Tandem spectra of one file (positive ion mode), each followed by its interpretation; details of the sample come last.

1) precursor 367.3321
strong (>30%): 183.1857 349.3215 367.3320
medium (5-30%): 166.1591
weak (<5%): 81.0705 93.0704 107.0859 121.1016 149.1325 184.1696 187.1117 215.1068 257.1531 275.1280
The ion is C22H43N2O2+. Confidence 0.98. RT = 572 s.
Annotated peaks: 367.3320: C22H43N2O2+ precursor; 349.3215: C22H41N2O+ (H2O lost); 184.1696: C11H22NO+ (C11H21NO lost); 183.1857: C11H23N2+ (C11H20O2 lost); 166.1591: C11H20N+; 149.1325: C11H17+; 93.0704: C7H9+

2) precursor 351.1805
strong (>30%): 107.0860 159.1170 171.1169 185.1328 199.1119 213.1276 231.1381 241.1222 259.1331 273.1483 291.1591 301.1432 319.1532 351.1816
The ion is C19H27O6+. Confidence 1.00. RT = 573 s.
Annotated peaks: 351.1816: C19H27O6+ precursor; 291.1591: C17H23O4+ (C2H4O2 lost); 259.1331: C16H19O3+ (C3H8O3 lost); 241.1222: C16H17O2+ (C3H10O4 lost); 231.1381: C15H19O2+ (C4H8O4 lost); 213.1276: C15H17O+ (C4H10O5 lost); 199.1119: C14H15O+ (C5H12O5 lost); 185.1328: C14H17+ (C5H10O6 lost); 171.1169: C13H15+ (C6H12O6 lost); 159.1170: C12H15+ (C7H12O6 lost); 107.0860: C8H11+

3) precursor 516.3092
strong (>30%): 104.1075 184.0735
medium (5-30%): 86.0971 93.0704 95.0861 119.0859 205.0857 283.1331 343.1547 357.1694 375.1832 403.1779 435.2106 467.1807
Fragments are those of a lysophosphatidylcholine. Mass fits LPC 18:4, C26H46NO7P, as [M+H]+. RT = 573 s.
Annotated peaks: 403.1779: C18H30NO7P+•; 343.1547: C16H26NO5P+•; 283.1331: C18H19O3+; 205.0857: C12H13O3+; 184.0735: C5H15NO4P+; 119.0859: C9H11+; 104.1075: C5H14NO+; 95.0861: C7H11+; 93.0704: C7H9+; 86.0971: C5H12N+

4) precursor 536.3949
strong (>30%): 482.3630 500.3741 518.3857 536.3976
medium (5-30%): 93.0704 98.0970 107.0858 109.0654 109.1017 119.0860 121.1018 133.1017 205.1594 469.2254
Ion C31H54NO6+, likely [M+H]+ of C31H53NO6; structure open. Confidence 0.85. RT = 576 s.
Annotated peaks: 536.3976: C31H54NO6+ precursor; 518.3857: C31H52NO5+ (H2O lost); 500.3741: C31H50NO4+ (2 H2O lost); 482.3630: C28H50O6+•; 205.1594: C14H21O+; 133.1017: C10H13+; 121.1018: C9H13+; 119.0860: C9H11+; 109.1017: C8H13+; 109.0654: C7H9O+; 107.0858: C8H11+; 98.0970: C6H12N+; 93.0704: C7H9+

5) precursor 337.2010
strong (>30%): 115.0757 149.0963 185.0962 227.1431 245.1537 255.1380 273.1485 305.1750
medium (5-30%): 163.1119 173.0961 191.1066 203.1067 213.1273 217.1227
The ion is C19H29O5+. Confidence 0.99. RT = 577 s.
Annotated peaks: 305.1750: C18H25O4+ (CH4O lost); 273.1485: C17H21O3+ (C2H8O2 lost); 255.1380: C17H19O2+ (C2H10O3 lost); 245.1537: C16H21O2+ (C3H8O3 lost); 227.1431: C16H19O+ (C3H10O4 lost); 217.1227: C14H17O2+ (C5H12O3 lost); 203.1067: C13H15O2+ (C6H14O3 lost); 191.1066: C12H15O2+ (C7H14O3 lost); 185.0962: C13H13O+ (C6H16O4 lost); 173.0961: C12H13O+ (C7H16O4 lost); 163.1119: C11H15O+ (C8H14O4 lost); 149.0963: C10H13O+ (C9H16O4 lost); 115.0757: C6H11O2+

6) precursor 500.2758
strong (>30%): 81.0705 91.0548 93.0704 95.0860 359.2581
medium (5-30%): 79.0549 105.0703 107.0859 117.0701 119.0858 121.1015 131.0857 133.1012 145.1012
Level 3: LPE 20:5 | C25H42NO7P | [M+H]+. RT = 580 s.
Annotated peaks: 145.1012: C11H13+; 133.1012: C10H13+; 131.0857: C10H11+; 121.1015: C9H13+; 119.0858: C9H11+; 117.0701: C9H9+; 107.0859: C8H11+; 105.0703: C8H9+; 95.0860: C7H11+; 93.0704: C7H9+; 91.0548: C7H7+; 81.0705: C6H9+; 79.0549: C6H7+

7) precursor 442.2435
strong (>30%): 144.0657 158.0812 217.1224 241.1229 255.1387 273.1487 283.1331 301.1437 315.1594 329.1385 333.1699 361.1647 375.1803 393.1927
The ion is C22H36NO8+. Confidence 0.99. RT = 580 s.
Annotated peaks: 393.1927: C21H29O7+ (CH7NO lost); 361.1647: C20H25O6+ (C2H11NO2 lost); 333.1699: C19H25O5+ (C3H11NO3 lost); 329.1385: C19H21O5+ (C3H15NO3 lost); 315.1594: C19H23O4+ (C3H13NO4 lost); 241.1229: C16H17O2+; 217.1224: C14H17O2+; 158.0812: C7H12NO3+

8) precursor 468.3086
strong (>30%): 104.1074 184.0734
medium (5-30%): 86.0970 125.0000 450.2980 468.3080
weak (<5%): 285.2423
Lipid: LPC 14:0 (C22H46NO7P, [M+H]+). RT = 583 s.
Annotated peaks: 468.3080: C22H47NO7P+ precursor; 450.2980: C22H45NO6P+ (H2O lost); 184.0734: C5H15NO4P+; 125.0000: C2H6O4P+; 104.1074: C5H14NO+; 86.0970: C5H12N+

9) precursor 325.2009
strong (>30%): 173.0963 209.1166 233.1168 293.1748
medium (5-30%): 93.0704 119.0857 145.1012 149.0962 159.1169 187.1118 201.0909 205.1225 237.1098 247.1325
The ion is C18H29O5+. This ion alone may not settle the call. Confidence 0.97. RT = 583 s.
Annotated peaks: 293.1748: C17H25O4+ (CH4O lost); 205.1225: C13H17O2+ (C5H12O3 lost); 173.0963: C12H13O+ (C6H16O4 lost); 159.1169: C12H15+ (C6H14O5 lost); 149.0962: C10H13O+ (C8H16O4 lost); 145.1012: C11H13+ (C7H16O5 lost); 119.0857: C9H11+; 93.0704: C7H9+

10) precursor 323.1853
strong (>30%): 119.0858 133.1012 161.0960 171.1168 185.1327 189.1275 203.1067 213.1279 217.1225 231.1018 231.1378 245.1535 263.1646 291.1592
The ion is C18H27O5+. Confidence 1.00. RT = 584 s.
Annotated peaks: 291.1592: C17H23O4+ (CH4O lost); 263.1646: C16H23O3+ (C2H4O2 lost); 245.1535: C16H21O2+ (C2H6O3 lost); 231.1378: C15H19O2+ (C3H8O3 lost); 217.1225: C14H17O2+ (C4H10O3 lost); 213.1279: C15H17O+ (C3H10O4 lost); 203.1067: C13H15O2+ (C5H12O3 lost); 189.1275: C13H17O+ (C5H10O4 lost); 185.1327: C14H17+ (C4H10O5 lost); 171.1168: C13H15+ (C5H12O5 lost); 161.0960: C11H13O+ (C7H14O4 lost); 133.1012: C10H13+ (C8H14O5 lost); 119.0858: C9H11+

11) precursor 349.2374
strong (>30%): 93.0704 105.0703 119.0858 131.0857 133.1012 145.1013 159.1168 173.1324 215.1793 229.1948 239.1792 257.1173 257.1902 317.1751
The ion is C21H33O4+. Confidence 1.00. RT = 584 s.
Annotated peaks: 257.1902: C18H25O+ (C3H8O3 lost); 239.1792: C18H23+ (C3H10O4 lost); 215.1793: C16H23+ (C5H10O4 lost); 173.1324: C13H17+ (C8H16O4 lost); 159.1168: C12H15+ (C9H18O4 lost); 145.1013: C11H13+; 133.1012: C10H13+; 131.0857: C10H11+; 119.0858: C9H11+; 105.0703: C8H9+; 93.0704: C7H9+

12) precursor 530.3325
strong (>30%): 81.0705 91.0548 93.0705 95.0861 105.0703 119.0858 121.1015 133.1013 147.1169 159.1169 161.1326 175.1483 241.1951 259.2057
The ion is C27H48NO9+. Confidence 0.97. RT = 587 s.
Annotated peaks: 259.2057: C18H27O+; 241.1951: C18H25+; 175.1483: C13H19+; 161.1326: C12H17+; 159.1169: C12H15+; 147.1169: C11H15+; 133.1013: C10H13+; 121.1015: C9H13+; 119.0858: C9H11+; 105.0703: C8H9+; 95.0861: C7H11+; 93.0705: C7H9+; 91.0548: C7H7+; 81.0705: C6H9+

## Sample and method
Source given for the study: environmental samples
Acquired on: Q Exactive
Study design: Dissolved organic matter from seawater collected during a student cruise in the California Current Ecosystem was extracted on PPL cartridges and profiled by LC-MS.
Material: seawater dissolved organic matter
Setting: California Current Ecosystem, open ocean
Extract: solid-phase extraction, PPL cartridge
Dataset: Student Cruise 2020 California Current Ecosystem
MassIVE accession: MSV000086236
